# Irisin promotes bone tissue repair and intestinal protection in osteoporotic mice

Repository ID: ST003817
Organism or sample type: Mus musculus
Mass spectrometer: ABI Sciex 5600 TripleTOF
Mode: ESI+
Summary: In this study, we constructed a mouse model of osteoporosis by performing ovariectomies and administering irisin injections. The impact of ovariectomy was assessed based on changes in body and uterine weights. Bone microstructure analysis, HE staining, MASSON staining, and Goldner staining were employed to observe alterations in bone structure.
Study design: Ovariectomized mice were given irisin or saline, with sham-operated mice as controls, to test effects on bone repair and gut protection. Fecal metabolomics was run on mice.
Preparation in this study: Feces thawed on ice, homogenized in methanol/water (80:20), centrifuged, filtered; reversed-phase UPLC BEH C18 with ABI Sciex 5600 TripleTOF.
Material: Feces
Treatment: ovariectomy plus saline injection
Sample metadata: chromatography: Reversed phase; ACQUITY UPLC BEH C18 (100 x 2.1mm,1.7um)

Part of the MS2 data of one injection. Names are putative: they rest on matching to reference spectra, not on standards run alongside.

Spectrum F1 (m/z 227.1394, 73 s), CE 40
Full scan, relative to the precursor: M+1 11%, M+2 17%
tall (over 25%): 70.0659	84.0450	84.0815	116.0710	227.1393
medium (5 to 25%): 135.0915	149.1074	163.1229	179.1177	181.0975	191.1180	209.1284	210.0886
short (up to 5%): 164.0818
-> Ion C11H19N2O3+, likely [M+H]+ of C11H18N2O3; structure open.
Peak assignments: m/z 227.1393 precursor | m/z 209.1284 C11H17N2O2+ (H2O lost) | m/z 191.1180 C11H15N2O+ (2 H2O lost) | m/z 181.0975 C9H13N2O2+ (C2H6O lost) | m/z 179.1177 C10H15N2O+ (CH4O2 lost) | m/z 163.1229 C10H15N2+ (CH2O2 + H2O lost) | m/z 149.1074 C9H13N2+ (C2H6O3 lost) | m/z 135.0915 C8H11N2+ (C3H8O3 lost) | m/z 116.0710 C5H10NO2+ | m/z 84.0815 C5H10N+ | m/z 84.0450 C4H6NO+ | m/z 70.0659 C4H8N+

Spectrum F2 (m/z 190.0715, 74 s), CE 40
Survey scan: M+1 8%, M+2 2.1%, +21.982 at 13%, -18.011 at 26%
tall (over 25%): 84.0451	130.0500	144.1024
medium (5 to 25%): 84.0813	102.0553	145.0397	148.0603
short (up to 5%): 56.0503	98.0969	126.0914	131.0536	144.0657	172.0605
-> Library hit: N-acetyl-dl-glutamic acid; C7H11NO5; [M+H]+; CC(=O)NC(CCC(=O)O)C(=O)O. (Organic acids and derivatives > Carboxylic acids and derivatives).
Peak assignments: m/z 172.0605 C7H10NO4+ (H2O lost) | m/z 148.0603 C5H10NO4+ (C2H2O lost) | m/z 144.0657 C6H10NO3+ (CH2O2 lost) | m/z 130.0500 C5H8NO3+ (C2H4O2 lost) | m/z 102.0553 C4H8NO2+ (C3H4O3 lost) | m/z 84.0813 C5H10N+ | m/z 84.0451 C4H6NO+ | m/z 56.0503 C3H6N+

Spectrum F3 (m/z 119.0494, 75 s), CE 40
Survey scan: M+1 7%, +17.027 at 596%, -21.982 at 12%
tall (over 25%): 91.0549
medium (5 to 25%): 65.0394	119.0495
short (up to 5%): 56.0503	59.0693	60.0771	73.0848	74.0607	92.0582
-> Ion formula C8H7O+; adduct and structure open. Possibly formed in the source.
Peak assignments: m/z 119.0495 precursor | m/z 91.0549 C7H7+ (CO lost) | m/z 65.0394 C5H5+ (C3H2O lost)

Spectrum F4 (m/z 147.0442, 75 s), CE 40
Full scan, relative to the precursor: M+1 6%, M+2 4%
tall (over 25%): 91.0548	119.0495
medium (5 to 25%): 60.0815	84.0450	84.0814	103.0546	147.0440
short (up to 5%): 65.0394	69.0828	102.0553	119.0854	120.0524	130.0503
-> Ion formula C9H7O2+; adduct and structure open. Possibly formed in the source.
Peak assignments: m/z 147.0440 precursor | m/z 119.0495 C8H7O+ (CO lost) | m/z 103.0546 C8H7+ (CO2 lost) | m/z 91.0548 C7H7+ (C2O2 lost) | m/z 65.0394 C5H5+ (C4H2O2 lost)

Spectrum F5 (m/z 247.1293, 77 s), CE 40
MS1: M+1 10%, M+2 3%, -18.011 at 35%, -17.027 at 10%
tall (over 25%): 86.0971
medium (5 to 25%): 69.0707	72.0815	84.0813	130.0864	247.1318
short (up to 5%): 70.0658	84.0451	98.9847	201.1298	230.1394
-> Ion C10H19N2O5+, likely [M+H]+ of C10H18N2O5; structure open. Class: Carboxylic acids and derivatives.
Peak assignments: m/z 247.1318 precursor | m/z 130.0864 C6H12NO2+ | m/z 86.0971 C5H12N+ | m/z 84.0813 C5H10N+ | m/z 84.0451 C4H6NO+ | m/z 72.0815 C4H10N+ | m/z 69.0707 C5H9+
Chance of each structure for C10H18N2O5 [M+H]+: Ile-Asp, CCC(C)C(N)C(=O)NC(CC(=O)O)C(=O)O: 14% | Leu-Asp, CC(C)CC(N)C(=O)NC(CC(=O)O)C(=O)O: 12% | Asp-Ile, CCC(C)C(NC(=O)C(N)CC(=O)O)C(=O)O: 3% | not listed: 71%

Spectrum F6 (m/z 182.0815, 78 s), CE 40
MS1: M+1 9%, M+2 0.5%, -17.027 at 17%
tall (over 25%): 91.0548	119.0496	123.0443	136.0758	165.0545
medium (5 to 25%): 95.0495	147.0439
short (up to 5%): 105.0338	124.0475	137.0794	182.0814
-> Ion formula C9H12NO3+; adduct and structure open. Class: Carboxylic acids and derivatives.
Peak assignments: m/z 182.0814 precursor | m/z 165.0545 C9H9O3+ (NH3 lost) | m/z 147.0439 C9H7O2+ (H2O + NH3 lost) | m/z 136.0758 C8H10NO+ (CH2O2 lost) | m/z 123.0443 C7H7O2+ (C2H5NO lost) | m/z 119.0496 C8H7O+ (CH5NO2 lost) | m/z 95.0495 C6H7O+ (C3H5NO2 lost) | m/z 91.0548 C7H7+ (C2H5NO3 lost)

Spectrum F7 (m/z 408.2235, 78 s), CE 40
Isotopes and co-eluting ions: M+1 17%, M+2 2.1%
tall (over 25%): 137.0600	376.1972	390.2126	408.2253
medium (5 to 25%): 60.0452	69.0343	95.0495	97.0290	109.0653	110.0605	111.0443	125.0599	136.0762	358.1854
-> Ion formula probably C18H34NO9+.
Peak assignments: m/z 408.2253 precursor | m/z 390.2126 C18H32NO8+ (H2O lost) | m/z 376.1972 C17H30NO8+ (CH4O lost) | m/z 137.0600 C8H9O2+ | m/z 136.0762 C8H10NO+ | m/z 125.0599 C7H9O2+ | m/z 111.0443 C6H7O2+ | m/z 110.0605 C6H8NO+ | m/z 109.0653 C7H9O+ | m/z 97.0290 C5H5O2+ | m/z 95.0495 C6H7O+ | m/z 69.0343 C4H5O+ | m/z 60.0452 C2H6NO+

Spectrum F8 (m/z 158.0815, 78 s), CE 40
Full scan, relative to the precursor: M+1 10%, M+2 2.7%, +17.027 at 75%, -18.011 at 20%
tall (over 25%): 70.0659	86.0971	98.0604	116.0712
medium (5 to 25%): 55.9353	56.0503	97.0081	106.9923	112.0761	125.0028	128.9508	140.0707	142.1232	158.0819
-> Ion formula C7H12NO3+; adduct and structure open.
Peak assignments: m/z 158.0819 precursor | m/z 140.0707 C7H10NO2+ (H2O lost) | m/z 116.0712 C5H10NO2+ (C2H2O lost) | m/z 112.0761 C6H10NO+ (CH2O2 lost) | m/z 98.0604 C5H8NO+ (C2H4O2 lost) | m/z 86.0971 C5H12N+ (C2O3 lost) | m/z 70.0659 C4H8N+ (C3H4O3 lost) | m/z 56.0503 C3H6N+
Chance of each structure for C7H11NO3 [M+H]+: N-acetylproline, CC(=O)N1CCCC1C(=O)O: 14% | 1-acetylpyrrolidine-3-carboxylic acid, CC(=O)N1CCC(C(=O)O)C1: 5% | not listed: 81%

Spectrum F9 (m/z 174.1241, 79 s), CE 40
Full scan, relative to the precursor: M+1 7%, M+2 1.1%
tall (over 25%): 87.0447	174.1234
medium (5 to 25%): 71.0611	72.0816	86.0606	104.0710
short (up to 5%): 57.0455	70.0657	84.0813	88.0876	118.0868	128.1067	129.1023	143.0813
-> Ion C7H16N3O2+, likely [M+H]+ of C7H15N3O2; structure open.
Peak assignments: m/z 174.1234 precursor | m/z 129.1023 C6H13N2O+ (CH3NO lost) | m/z 118.0868 C5H12NO2+ (C2H4N2 lost) | m/z 104.0710 C4H10NO2+ (C3H6N2 lost) | m/z 88.0876 C3H10N3+ (C4H6O2 lost) | m/z 87.0447 C4H7O2+ (C3H9N3 lost) | m/z 86.0606 C4H8NO+ (C3H8N2O lost) | m/z 84.0813 C5H10N+ (C2H6N2O2 lost) | m/z 72.0816 C4H10N+ | m/z 71.0611 C3H7N2+ | m/z 57.0455 C2H5N2+
Chance of each structure for C7H15N3O2 [M+H]+: 4-[[amino(dimethylamino)methylidene]amino]butanoic acid, CN(C)C(N)=NCCCC(=O)O: 13% | not listed: 87%

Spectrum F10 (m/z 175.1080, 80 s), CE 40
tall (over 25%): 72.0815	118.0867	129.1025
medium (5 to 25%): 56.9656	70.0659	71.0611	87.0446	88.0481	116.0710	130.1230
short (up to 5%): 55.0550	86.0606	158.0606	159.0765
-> [M+H]+ of C7H14N2O3. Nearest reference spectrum Gly-Val, CC(C)C(N=C(O)CN)C(=O)O; the fit is partial, so an isomer is as likely. Class: Organic acids and derivatives / Carboxylic acids and derivatives.
Peak assignments: m/z 159.0765 C6H11N2O3+ (CH4 lost) | m/z 129.1025 C6H13N2O+ (CH2O2 lost) | m/z 118.0867 C5H12NO2+ (C2H3NO lost) | m/z 116.0710 C5H10NO2+ (C2H5NO lost) | m/z 87.0446 C4H7O2+ (C3H8N2O lost) | m/z 72.0815 C4H10N+ | m/z 70.0659 C4H8N+ | m/z 55.0550 C4H7+

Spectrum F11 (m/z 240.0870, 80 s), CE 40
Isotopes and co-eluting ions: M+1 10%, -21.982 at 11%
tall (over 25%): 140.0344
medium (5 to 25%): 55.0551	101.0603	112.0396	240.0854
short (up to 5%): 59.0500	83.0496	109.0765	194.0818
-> Ion C11H14NO5+, likely [M+H]+ of C11H13NO5; structure open. Class: Pyridines and derivatives.
Peak assignments: m/z 240.0854 precursor | m/z 140.0344 C6H6NO3+ | m/z 112.0396 C5H6NO2+ | m/z 101.0603 C5H9O2+ | m/z 83.0496 C5H7O+ | m/z 59.0500 C3H7O+ | m/z 55.0551 C4H7+

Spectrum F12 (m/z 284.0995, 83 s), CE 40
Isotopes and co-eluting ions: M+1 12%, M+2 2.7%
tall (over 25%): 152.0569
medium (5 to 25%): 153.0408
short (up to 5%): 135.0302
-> Ion C10H14N5O5+, likely [M+H]+ of C10H13N5O5; structure open. Class: Purine nucleosides.
Peak assignments: m/z 153.0408 C5H5N4O2+ | m/z 152.0569 C5H6N5O+
Chance of each structure for C10H13N5O5 [M+H]+: Guanosine, Nc1nc2c(ncn2C2OC(CO)C(O)C2O)c(=O)[nH]1: 43% | not listed: 57%

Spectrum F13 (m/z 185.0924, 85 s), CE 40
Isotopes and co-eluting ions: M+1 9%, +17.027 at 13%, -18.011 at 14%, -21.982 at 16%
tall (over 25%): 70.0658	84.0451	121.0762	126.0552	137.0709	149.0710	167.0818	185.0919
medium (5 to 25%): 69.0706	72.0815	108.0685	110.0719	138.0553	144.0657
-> Ion formula C8H13N2O3+; adduct and structure open. Class: Diazines.
Peak assignments: m/z 185.0919 precursor | m/z 167.0818 C8H11N2O2+ (H2O lost) | m/z 149.0710 C8H9N2O+ (2 H2O lost) | m/z 144.0657 C6H10NO3+ (C2H3N lost) | m/z 138.0553 C7H8NO2+ (CH5NO lost) | m/z 137.0709 C7H9N2O+ (CH4O2 lost) | m/z 126.0552 C6H8NO2+ (C2H5NO lost) | m/z 121.0762 C7H9N2+ (CH2O2 + H2O lost) | m/z 108.0685 C6H8N2+• | m/z 84.0451 C4H6NO+ | m/z 72.0815 C4H10N+ | m/z 70.0658 C4H8N+ | m/z 69.0706 C5H9+
Chance of each structure for C8H12N2O3 [M+H]+: Cc1nccc(C(O)C(O)CO)n1 (in silico): 8% | 3-[3-(hydroxymethyl)pyrazin-2-yl]propane-1,2-diol, OCc1nccnc1CC(O)CO: 7% | 1-(5-methylpyrazin-2-yl)propane-1,2,3-triol, Cc1cnc(C(O)C(O)CO)cn1: 6% | 1-(6-methylpyrazin-2-yl)propane-1,2,3-triol, Cc1cncc(C(O)C(O)CO)n1: 6% | not listed: 73%

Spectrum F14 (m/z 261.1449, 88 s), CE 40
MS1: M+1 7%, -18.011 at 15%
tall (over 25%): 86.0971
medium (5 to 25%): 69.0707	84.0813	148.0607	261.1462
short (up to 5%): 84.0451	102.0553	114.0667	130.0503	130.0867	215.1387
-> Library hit: Leu-Glu; C11H20N2O5; [M+H]+; C(N)(CC(C)C)C(=O)NC(CCC(=O)O)C(=O)O. Stereochemistry is not determined. Belongs to Organic acids and derivatives / Carboxylic acids and derivatives.
Peak assignments: m/z 261.1462 precursor | m/z 148.0607 C5H10NO4+ | m/z 130.0867 C6H12NO2+ | m/z 130.0503 C5H8NO3+ | m/z 102.0553 C4H8NO2+ | m/z 86.0971 C5H12N+ | m/z 84.0813 C5H10N+ | m/z 84.0451 C4H6NO+ | m/z 69.0707 C5H9+

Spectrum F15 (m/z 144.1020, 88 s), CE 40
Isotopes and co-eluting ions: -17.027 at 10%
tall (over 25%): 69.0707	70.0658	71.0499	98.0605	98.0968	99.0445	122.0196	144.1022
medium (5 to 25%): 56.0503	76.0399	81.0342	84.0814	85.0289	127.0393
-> Ion formula C7H14NO2+; adduct and structure open.
Peak assignments: m/z 144.1022 precursor | m/z 99.0445 C5H7O2+ (C2H7N lost) | m/z 98.0968 C6H12N+ (CH2O2 lost) | m/z 98.0605 C5H8NO+ (C2H6O lost) | m/z 85.0289 C4H5O2+ (C3H9N lost) | m/z 84.0814 C5H10N+ (C2H4O2 lost) | m/z 81.0342 C5H5O+ (C2H9NO lost) | m/z 76.0399 C2H6NO2+ (C5H8 lost) | m/z 71.0499 C4H7O+ (C3H7NO lost) | m/z 70.0658 C4H8N+ (C3H6O2 lost) | m/z 69.0707 C5H9+ (C2H5NO2 lost) | m/z 56.0503 C3H6N+ (C4H8O2 lost)

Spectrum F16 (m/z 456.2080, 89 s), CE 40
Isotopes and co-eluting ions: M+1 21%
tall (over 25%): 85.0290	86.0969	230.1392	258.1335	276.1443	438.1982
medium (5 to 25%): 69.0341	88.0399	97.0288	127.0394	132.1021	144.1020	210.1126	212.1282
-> Ion formula C18H34NO12+; adduct and structure open.
Peak assignments: m/z 438.1982 C18H32NO11+ (H2O lost) | m/z 276.1443 C12H22NO6+ | m/z 258.1335 C12H20NO5+ | m/z 230.1392 C11H20NO4+ | m/z 212.1282 C11H18NO3+ | m/z 210.1126 C11H16NO3+ | m/z 144.1020 C7H14NO2+ | m/z 132.1021 C6H14NO2+ | m/z 127.0394 C6H7O3+ | m/z 97.0288 C5H5O2+ | m/z 88.0399 C3H6NO2+ | m/z 86.0969 C5H12N+ | m/z 85.0290 C4H5O2+ | m/z 69.0341 C4H5O+

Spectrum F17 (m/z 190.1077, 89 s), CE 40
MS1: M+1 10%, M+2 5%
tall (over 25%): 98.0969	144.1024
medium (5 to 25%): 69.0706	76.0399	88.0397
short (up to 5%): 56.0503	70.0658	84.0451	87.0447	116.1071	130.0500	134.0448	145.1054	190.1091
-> Ion formula C8H16NO4+; adduct and structure open. Class: Carboxylic acids and derivatives.
Peak assignments: m/z 190.1091 precursor | m/z 144.1024 C7H14NO2+ (CH2O2 lost) | m/z 130.0500 C5H8NO3+ (C3H8O lost) | m/z 98.0969 C6H12N+ (C2H4O4 lost) | m/z 88.0397 C3H6NO2+ | m/z 84.0451 C4H6NO+ | m/z 76.0399 C2H6NO2+ | m/z 69.0706 C5H9+

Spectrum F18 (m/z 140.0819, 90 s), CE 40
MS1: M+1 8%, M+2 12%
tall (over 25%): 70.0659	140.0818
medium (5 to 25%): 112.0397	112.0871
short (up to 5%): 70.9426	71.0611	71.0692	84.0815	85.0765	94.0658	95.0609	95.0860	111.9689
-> Ion C6H10N3O+, likely [M+H]+ of C6H9N3O; structure open.
Peak assignments: m/z 140.0818 precursor | m/z 112.0871 C5H10N3+ (CO lost) | m/z 70.0659 C4H8N+ (C2H2N2O lost)
Chance of each structure for C6H9N3O [M+H]+: 2-amino-5-ethylidene-1-methylimidazol-4-one, CC=C1C(=O)NC(=N)N1C: 25% | not listed: 75%

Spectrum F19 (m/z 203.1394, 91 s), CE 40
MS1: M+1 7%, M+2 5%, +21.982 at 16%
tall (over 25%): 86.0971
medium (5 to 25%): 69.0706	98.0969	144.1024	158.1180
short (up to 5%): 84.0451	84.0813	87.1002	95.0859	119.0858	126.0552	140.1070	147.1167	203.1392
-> Ion C9H19N2O3+, likely [M+H]+ of C9H18N2O3; structure open. Class: Carboxylic acids and derivatives.
Peak assignments: m/z 203.1392 precursor | m/z 158.1180 C8H16NO2+ (CH3NO lost) | m/z 144.1024 C7H14NO2+ (C2H5NO lost) | m/z 98.0969 C6H12N+ | m/z 86.0971 C5H12N+ | m/z 84.0451 C4H6NO+ | m/z 69.0706 C5H9+
Chance of each structure for C9H18N2O3 [M+H]+: Leu-ala, CC(C)CC(N)C(=O)NC(C)C(=O)O: 21% | H-ile-ala-oh, CCC(C)C(N)C(=O)NC(C)C(=O)O: 6% | not listed: 73%

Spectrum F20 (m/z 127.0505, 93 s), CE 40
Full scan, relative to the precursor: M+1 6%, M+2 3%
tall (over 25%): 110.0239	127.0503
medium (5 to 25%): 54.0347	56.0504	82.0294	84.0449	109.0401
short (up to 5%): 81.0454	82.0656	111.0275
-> C5H6N2O2, seen as [M+H]+. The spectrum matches Thymine, c1(O)ncc(C)c(O)n1 (MSI level 2). Belongs to Organoheterocyclic compounds / Diazines.
Peak assignments: m/z 127.0503 precursor | m/z 110.0239 C5H4NO2+ (NH3 lost) | m/z 109.0401 C5H5N2O+ (H2O lost) | m/z 84.0449 C4H6NO+ (HNCO lost) | m/z 82.0294 C4H4NO+ (CH3NO lost) | m/z 81.0454 C4H5N2+ (CH2O2 lost) | m/z 56.0504 C3H6N+ (C2HNO2 lost) | m/z 54.0347 C3H4N+ (C2H3NO2 lost)
